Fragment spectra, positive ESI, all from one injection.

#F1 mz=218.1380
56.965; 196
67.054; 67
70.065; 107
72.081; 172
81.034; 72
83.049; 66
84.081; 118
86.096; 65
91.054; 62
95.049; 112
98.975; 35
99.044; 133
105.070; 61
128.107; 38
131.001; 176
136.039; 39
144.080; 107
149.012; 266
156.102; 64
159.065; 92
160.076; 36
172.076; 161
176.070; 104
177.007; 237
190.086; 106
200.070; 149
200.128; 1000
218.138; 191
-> Ion formula C10H20NO4+; adduct and structure open. Retention time: 24 s.
Fragment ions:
218.138 C10H20NO4+ (precursor)
200.128 C10H18NO3+
159.065 C7H11O4+
156.102 C8H14NO2+
105.070 C8H9+
99.044 C5H7O2+
95.049 C6H7O+
91.054 C7H7+
86.096 C5H12N+
84.081 C5H10N+
83.049 C5H7O+
81.034 C5H5O+
72.081 C4H10N+
70.065 C4H8N+
67.054 C5H7+

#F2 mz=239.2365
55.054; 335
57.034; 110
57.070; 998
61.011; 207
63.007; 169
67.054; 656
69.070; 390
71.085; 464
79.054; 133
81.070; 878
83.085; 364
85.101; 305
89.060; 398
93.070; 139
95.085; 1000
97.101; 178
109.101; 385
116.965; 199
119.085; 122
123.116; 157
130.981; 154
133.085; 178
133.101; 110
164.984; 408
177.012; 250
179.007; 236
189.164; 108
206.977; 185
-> Ion formula C16H31O+; adduct and structure open. Retention time: 27 s.
Fragment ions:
123.116 C9H15+
109.101 C8H13+
97.101 C7H13+
95.085 C7H11+
93.070 C7H9+
85.101 C6H13+
83.085 C6H11+
81.070 C6H9+
79.054 C6H7+
71.085 C5H11+
69.070 C5H9+
67.054 C5H7+
57.070 C4H9+
57.034 C3H5O+
55.054 C4H7+
Candidates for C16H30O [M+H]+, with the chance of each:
hexadec-1-yn-3-ol, C#CC(O)CCCCCCCCCCCCC 8%
hexadec-1-en-5-one, C=CCCC(=O)CCCCCCCCCCC 4%
none of these 88%

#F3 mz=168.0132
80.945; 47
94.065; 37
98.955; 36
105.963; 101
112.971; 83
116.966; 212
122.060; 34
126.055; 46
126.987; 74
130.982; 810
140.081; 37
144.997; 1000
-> Unknown. Retention time: 27 s.

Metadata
MS platform: Q Exactive
Method: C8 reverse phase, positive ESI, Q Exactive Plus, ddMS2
Run type: blank
Title: Mice GIMap Stomach Positive
Repository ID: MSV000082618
